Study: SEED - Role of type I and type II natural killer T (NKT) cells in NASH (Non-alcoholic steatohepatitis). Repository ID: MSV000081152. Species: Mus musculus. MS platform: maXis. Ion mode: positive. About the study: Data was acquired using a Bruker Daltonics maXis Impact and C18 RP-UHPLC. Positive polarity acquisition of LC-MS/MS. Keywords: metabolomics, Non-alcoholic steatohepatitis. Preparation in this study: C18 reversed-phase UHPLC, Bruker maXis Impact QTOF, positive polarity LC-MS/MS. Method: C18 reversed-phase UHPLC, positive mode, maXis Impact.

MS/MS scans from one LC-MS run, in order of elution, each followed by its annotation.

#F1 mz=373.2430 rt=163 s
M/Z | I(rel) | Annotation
84.0445 | 16 | C4H6NO+
84.0807 | 14 | C5H10N+
86.0970 | 90 | 
110.0710 | 20 | C5H8N3+
116.0705 | 21 | C5H10NO2+
129.1031 | 16 | 
130.0491 | 77 | C5H8NO3+
130.0883 | 21 | 
136.0743 | 19 | C8H10NO+
147.0766 | 100 | C5H11N2O3+
147.1126 | 16 | C6H15N2O2+
175.1190 | 14 | C6H15N4O2+ (loss of C11H18O3)
199.1797 | 40 | C11H23N2O+ (loss of C6H10N2O4)
260.1605 | 28 | 
Result: Likely formula C17H32N4O5 ([M+H]+, ion C17H33N4O5+).

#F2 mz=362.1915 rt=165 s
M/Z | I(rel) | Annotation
84.0436 | 15 | C4H6NO+
84.0799 | 15 | C5H10N+
86.0964 | 100 | C5H12N+
102.0544 | 23 | C4H8NO2+
110.0708 | 27 | C5H8N3+
132.1015 | 14 | C6H14NO2+
140.0707 | 27 | C7H10NO2+
156.0767 | 14 | C6H10N3O2+
186.1129 | 36 | 
197.1292 | 14 | 
199.1816 | 18 | 
200.1272 | 45 | C10H18NO3+ (loss of C5H10N2O4)
203.1032 | 47 | 
309.1811 | 21 | 
Result: Likely formula C15H27N3O7 ([M+H]+, ion C15H28N3O7+).

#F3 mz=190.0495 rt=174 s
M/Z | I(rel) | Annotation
89.0388 | 9 | C7H5+ (loss of C3H3NO3)
92.0493 | 14 | C6H6N+ (loss of C4H2O3)
107.0483 | 8 | C7H7O+ (loss of C3HNO2)
115.0535 | 7 | C9H7+ (loss of CHNO3)
116.0490 | 41 | C8H6N+ (loss of C2H2O3)
117.0530 | 7 | 
121.9699 | 4 | 
134.0598 | 33 | C8H8NO+ (loss of C2O2)
144.0440 | 51 | C9H6NO+ (loss of CH2O2)
145.0470 | 6 | 
146.0600 | 6 | C9H8NO+ (loss of CO2)
148.0397 | 27 | 
162.0542 | 100 | C9H8NO2+ (loss of CO)
163.0582 | 11 | 
Result: Ion formula C10H8NO3+; adduct and structure open.

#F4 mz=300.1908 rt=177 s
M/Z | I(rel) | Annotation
70.0651 | 16 | C4H8N+
84.0796 | 19 | C5H10N+
86.0960 | 100 | C5H12N+
110.0699 | 14 | C5H8N3+ (loss of C9H18O4)
116.0700 | 56 | C5H10NO2+ (loss of C9H16N2O2)
120.0801 | 12 | C8H10N+ (loss of C6H16N2O4)
129.1017 | 13 | C6H13N2O+ (loss of C8H13NO3)
130.0870 | 6 | 
136.0749 | 11 | C8H10NO+ (loss of C6H16N2O3)
141.1019 | 8 | C7H13N2O+ (loss of C7H13NO3)
156.0778 | 13 | 
157.1334 | 37 | C8H17N2O+ (loss of C6H9NO3)
158.0914 | 6 | C6H12N3O2+ (loss of C8H14O2)
189.1224 | 7 | C8H17N2O3+ (loss of C6H9NO)
Result: Likely formula C14H25N3O4 ([M+H]+, ion C14H26N3O4+). Class: Carboxylic acids and derivatives.
Chance of each structure for C14H25N3O4 [M+H]+: Ala-Ile-Pro, CCC(C)C(NC(=O)C(C)N)C(=O)N1CCCC1C(=O)O 50% | Ala-Leu-Pro, CC(C)CC(NC(=O)C(C)N)C(=O)N1CCCC1C(=O)O 4% | Leu-Ala-Pro, CC(C)CC(N)C(=O)NC(C)C(=O)N1CCCC1C(=O)O 3% | other 43%

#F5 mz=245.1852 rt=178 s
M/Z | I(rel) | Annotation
69.0697 | 9 | C5H9+ (loss of C7H16N2O3)
70.0661 | 6 | 
84.0781 | 5 | 
86.0959 | 100 | C5H12N+ (loss of C7H13NO3)
107.0482 | 10 | C7H7O+ (loss of C5H18N2O2)
110.0723 | 11 | 
115.0540 | 7 | C9H7+ (loss of C3H18N2O3)
117.0626 | 5 | 
119.0477 | 5 | C8H7O+ (loss of C4H18N2O2)
120.0808 | 17 | C8H10N+ (loss of C4H15NO3)
130.0634 | 6 | 
136.0763 | 9 | 
172.1126 | 9 | 
217.1330 | 6 | 
Result: Likely formula C12H24N2O3 ([M+H]+, ion C12H25N2O3+). Class: Carboxylic acids and derivatives.

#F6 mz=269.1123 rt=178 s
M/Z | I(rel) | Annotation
84.0817 | 14 | 
86.0973 | 15 | 
94.0650 | 23 | C6H8N+ (loss of C6H9NO5)
98.0959 | 12 | C6H12N+ (loss of C6H5NO5)
110.0693 | 25 | 
120.0797 | 19 | C8H10N+ (loss of C4H7NO5)
126.0918 | 19 | 
134.0955 | 100 | C9H12N+ (loss of C3H5NO5)
136.0743 | 57 | C8H10NO+ (loss of C4H7NO4)
154.0856 | 39 | C8H12NO2+ (loss of C4H5NO3)
171.1116 | 19 | C8H15N2O2+ (loss of C4H2O3)
178.0849 | 94 | C10H12NO2+ (loss of C2H5NO3)
179.0897 | 14 | 
205.0959 | 41 | C11H13N2O2+ (loss of CH2O2 + H2O)
Result: Ion formula C12H17N2O5+; adduct and structure open. Class: Carboxylic acids and derivatives.

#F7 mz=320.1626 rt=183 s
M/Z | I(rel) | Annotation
72.0816 | 11 | 
86.0959 | 22 | C5H12N+
110.0700 | 10 | C5H8N3+
114.0903 | 13 | C6H12NO+
119.0590 | 5 | C7H7N2+
120.0811 | 8 | C8H10N+
143.1171 | 18 | C7H15N2O+ (loss of C6H11NO3S)
156.0780 | 8 | 
159.1122 | 100 | C7H15N2O2+ (loss of C6H11NO2S)
160.1147 | 6 | 
173.1273 | 9 | C8H17N2O2+ (loss of C5H9NO2S)
187.1061 | 5 | C8H15N2O3+ (loss of C5H11NOS)
219.1116 | 28 | C12H15N2O2+ (loss of CH11NO2S)
320.1674 | 11 | 
Result: Likely formula C13H25N3O4S ([M+H]+, ion C13H26N3O4S+).

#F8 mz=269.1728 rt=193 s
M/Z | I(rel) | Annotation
93.0693 | 36 | C7H9+ (loss of C8H16O4)
95.0852 | 37 | C7H11+ (loss of C8H14O4)
105.0689 | 62 | C8H9+ (loss of C7H16O4)
107.0843 | 64 | C8H11+ (loss of C7H14O4)
109.1008 | 41 | C8H13+ (loss of C7H12O4)
119.0842 | 40 | C9H11+ (loss of C6H14O4)
131.0847 | 34 | C10H11+ (loss of C5H14O4)
133.1002 | 100 | C10H13+ (loss of C5H12O4)
135.0796 | 42 | C9H11O+ (loss of C6H14O3)
145.1001 | 38 | C11H13+ (loss of C4H12O4)
147.1159 | 58 | C11H15+ (loss of C4H10O4)
159.1166 | 35 | C12H15+ (loss of C3H10O4)
173.1309 | 42 | C13H17+ (loss of C2H8O4)
179.1060 | 58 | C11H15O2+ (loss of C4H10O2)
Result: Ion formula C15H25O4+; adduct and structure open. Class: Prenol lipids.
Chance of each structure for C15H24O4 [M+H]+: Deoxydihydro-artemisinin, CC1CCC2C(C)C(O)OC3OC4(C)CCC1C32O4 6% | CC1CCC2C(C)COC3OC4(C)CCC1C32OO4 4% | other 90%
